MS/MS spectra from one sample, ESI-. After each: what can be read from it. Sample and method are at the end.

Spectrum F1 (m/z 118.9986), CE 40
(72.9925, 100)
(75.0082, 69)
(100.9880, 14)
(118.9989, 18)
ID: The ion is C3H3O5-. Estimated probability 1.00. Eluted at 4.9 min.
Assigned peaks: 118.9989: C3H3O5- (precursor); 100.9880: C3HO4- (loss of H2O); 75.0082: C2H3O3- (loss of CO2); 72.9925: C2HO3- (loss of CH2O2)

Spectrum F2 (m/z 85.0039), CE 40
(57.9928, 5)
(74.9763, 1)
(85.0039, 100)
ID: Ion C2HN2O2-, likely [M-H]- of C2H2N2O2; structure open. Estimated probability 0.98. Eluted at 4.9 min.
Assigned peaks: 85.0039: C2HN2O2- (precursor); 57.9928: CNO2- (loss of HCN)

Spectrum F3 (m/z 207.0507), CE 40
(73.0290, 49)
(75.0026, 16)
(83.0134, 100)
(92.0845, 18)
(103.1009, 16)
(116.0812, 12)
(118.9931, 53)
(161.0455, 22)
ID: The ion is C7H11O7-. Estimated probability 1.00. Eluted at 4.9 min.
Assigned peaks: 161.0455: C6H9O5- (loss of CH2O2); 83.0134: C4H3O2-; 73.0290: C3H5O2-

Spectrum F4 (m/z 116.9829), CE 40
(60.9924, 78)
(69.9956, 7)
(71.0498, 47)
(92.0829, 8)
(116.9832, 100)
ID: The ion is C3HO5-. Estimated probability 1.00. Eluted at 4.9 min.
Assigned peaks: 116.9832: C3HO5- (precursor); 60.9924: CHO3- (loss of C2O2)

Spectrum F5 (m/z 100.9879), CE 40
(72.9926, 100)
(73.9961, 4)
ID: Ion C3HO4-, likely [M-H]- of C3H2O4; structure open. Estimated probability 0.93. Eluted at 5.0 min.
Candidates, with the chance of each: 4-hydroxyoxetane-2,3-dione, O=C1OC(O)C1=O as [M-H]-, p=0.13; 2,3-Dioxopropanoic acid, O=CC(=O)C(=O)O as [M-H]-, p=0.09; 2,5,6-trioxatricyclo[2.1.1.01,4]hexan-3-ol, OC1OC23OC12O3 as [M-H]-, p=0.06; formyl 2-oxoacetate, O=COC(=O)C=O as [M-H]-, p=0.04; Tartronic acid, O=C(O)C(O)C(=O)O as [M-H-H2O]-, p=0.03; not listed, p=0.65
Assigned peaks: 72.9926: C2HO3- (loss of CO)

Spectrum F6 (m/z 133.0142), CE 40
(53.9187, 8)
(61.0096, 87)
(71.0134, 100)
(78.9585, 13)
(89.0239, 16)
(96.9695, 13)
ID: The ion is C4H5O5-. Estimated probability 1.00. Eluted at 5.0 min.
Assigned peaks: 89.0239: C3H5O3- (loss of CO2); 71.0134: C3H3O2- (loss of CH2O3)

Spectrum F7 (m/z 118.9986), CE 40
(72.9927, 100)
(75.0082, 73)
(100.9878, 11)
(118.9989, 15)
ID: The ion is C3H3O5-. Estimated probability 1.00. Eluted at 5.1 min.
Assigned peaks: 118.9989: C3H3O5- (precursor); 100.9878: C3HO4- (loss of H2O); 75.0082: C2H3O3- (loss of CO2); 72.9927: C2HO3- (loss of CH2O2)

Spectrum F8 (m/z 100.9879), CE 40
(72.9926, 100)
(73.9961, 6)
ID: Ion C3HO4-, likely [M-H]- of C3H2O4; structure open. Estimated probability 0.93. Eluted at 5.2 min.
Candidates, with the chance of each: 4-hydroxyoxetane-2,3-dione, O=C1OC(O)C1=O as [M-H]-, p=0.13; 2,3-Dioxopropanoic acid, O=CC(=O)C(=O)O as [M-H]-, p=0.09; 2,5,6-trioxatricyclo[2.1.1.01,4]hexan-3-ol, OC1OC23OC12O3 as [M-H]-, p=0.06; formyl 2-oxoacetate, O=COC(=O)C=O as [M-H]-, p=0.04; Tartronic acid, O=C(O)C(O)C(=O)O as [M-H-H2O]-, p=0.03; not listed, p=0.65
Assigned peaks: 72.9926: C2HO3- (loss of CO)

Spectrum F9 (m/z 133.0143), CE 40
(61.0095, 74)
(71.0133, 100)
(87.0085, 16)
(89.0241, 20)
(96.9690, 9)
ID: The ion is C4H5O5-. Estimated probability 1.00. Eluted at 5.2 min.
Assigned peaks: 89.0241: C3H5O3- (loss of CO2); 87.0085: C3H3O3- (loss of CH2O2); 71.0133: C3H3O2- (loss of CH2O3)

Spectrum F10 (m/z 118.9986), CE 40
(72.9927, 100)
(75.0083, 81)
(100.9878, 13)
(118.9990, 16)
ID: The ion is C3H3O5-. Estimated probability 1.00. Eluted at 5.2 min.
Assigned peaks: 118.9990: C3H3O5- (precursor); 100.9878: C3HO4- (loss of H2O); 75.0083: C2H3O3- (loss of CO2); 72.9927: C2HO3- (loss of CH2O2)

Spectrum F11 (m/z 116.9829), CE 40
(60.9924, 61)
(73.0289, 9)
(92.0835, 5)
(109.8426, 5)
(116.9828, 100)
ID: Ion C3HO5-, likely [M-H]- of C3H2O5; structure open. Class: Carboxylic acids and derivatives. Estimated probability 0.99. Eluted at 5.3 min.
Candidates for C3H2O5 [M-H]-, with the chance of each: O=C1OC(=O)C(O)O1 (in silico), p=0.12; carboxy 2-oxoacetate, O=CC(=O)OC(=O)O, p=0.11; not listed, p=0.77
Assigned peaks: 116.9828: C3HO5- (precursor); 60.9924: CHO3- (loss of C2O2)

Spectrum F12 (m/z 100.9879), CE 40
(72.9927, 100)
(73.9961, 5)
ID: Ion C3HO4-, likely [M-H]- of C3H2O4; structure open. Estimated probability 0.93. Eluted at 5.3 min.
Candidates, with the chance of each: 4-hydroxyoxetane-2,3-dione, O=C1OC(O)C1=O as [M-H]-, p=0.13; 2,3-Dioxopropanoic acid, O=CC(=O)C(=O)O as [M-H]-, p=0.09; 2,5,6-trioxatricyclo[2.1.1.01,4]hexan-3-ol, OC1OC23OC12O3 as [M-H]-, p=0.06; formyl 2-oxoacetate, O=COC(=O)C=O as [M-H]-, p=0.04; Tartronic acid, O=C(O)C(O)C(=O)O as [M-H-H2O]-, p=0.03; not listed, p=0.65
Assigned peaks: 72.9927: C2HO3- (loss of CO)

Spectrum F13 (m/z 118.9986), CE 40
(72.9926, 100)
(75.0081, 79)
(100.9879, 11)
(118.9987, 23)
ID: The ion is C3H3O5-. Estimated probability 1.00. Eluted at 5.4 min.
Assigned peaks: 118.9987: C3H3O5- (precursor); 100.9879: C3HO4- (loss of H2O); 75.0081: C2H3O3- (loss of CO2); 72.9926: C2HO3- (loss of CH2O2)

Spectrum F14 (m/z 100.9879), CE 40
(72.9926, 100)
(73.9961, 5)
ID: Ion C3HO4-, likely [M-H]- of C3H2O4; structure open. Estimated probability 0.93. Eluted at 5.5 min.
Candidates, with the chance of each: 4-hydroxyoxetane-2,3-dione, O=C1OC(O)C1=O as [M-H]-, p=0.13; 2,3-Dioxopropanoic acid, O=CC(=O)C(=O)O as [M-H]-, p=0.09; 2,5,6-trioxatricyclo[2.1.1.01,4]hexan-3-ol, OC1OC23OC12O3 as [M-H]-, p=0.06; formyl 2-oxoacetate, O=COC(=O)C=O as [M-H]-, p=0.04; Tartronic acid, O=C(O)C(O)C(=O)O as [M-H-H2O]-, p=0.03; not listed, p=0.65
Assigned peaks: 72.9926: C2HO3- (loss of CO)

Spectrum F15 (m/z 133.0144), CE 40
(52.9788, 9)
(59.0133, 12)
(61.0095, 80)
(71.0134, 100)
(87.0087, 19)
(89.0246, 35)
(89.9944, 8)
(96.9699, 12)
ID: The ion is C4H5O5-. Estimated probability 1.00. Eluted at 5.5 min.
Assigned peaks: 89.0246: C3H5O3- (loss of CO2); 87.0087: C3H3O3- (loss of CH2O2); 71.0134: C3H3O2- (loss of CH2O3); 59.0133: C2H3O2- (loss of C2H2O3)

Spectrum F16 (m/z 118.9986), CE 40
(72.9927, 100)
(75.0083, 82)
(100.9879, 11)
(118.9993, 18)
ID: The ion is C3H3O5-. Estimated probability 1.00. Eluted at 5.6 min.
Assigned peaks: 118.9993: C3H3O5- (precursor); 100.9879: C3HO4- (loss of H2O); 75.0083: C2H3O3- (loss of CO2); 72.9927: C2HO3- (loss of CH2O2)

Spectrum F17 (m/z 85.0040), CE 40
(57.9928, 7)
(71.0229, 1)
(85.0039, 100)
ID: Ion C2HN2O2-, likely [M-H]- of C2H2N2O2; structure open. Estimated probability 0.92. Eluted at 5.6 min.
Assigned peaks: 85.0039: C2HN2O2- (precursor); 57.9928: CNO2- (loss of HCN)

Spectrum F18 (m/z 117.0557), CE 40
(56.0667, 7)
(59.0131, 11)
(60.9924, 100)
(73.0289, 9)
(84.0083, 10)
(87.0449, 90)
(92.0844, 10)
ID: The ion is C5H9O3-. Estimated probability 0.99. Eluted at 5.7 min.
Assigned peaks: 87.0449: C4H7O2- (loss of CH2O); 73.0289: C3H5O2- (loss of C2H4O); 60.9924: CHO3- (loss of C4H8); 59.0131: C2H3O2- (loss of C3H6O)

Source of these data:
Species: Canis lupus familiaris
Instrument: Thermo Q Exactive Orbitrap
Material: serum
Run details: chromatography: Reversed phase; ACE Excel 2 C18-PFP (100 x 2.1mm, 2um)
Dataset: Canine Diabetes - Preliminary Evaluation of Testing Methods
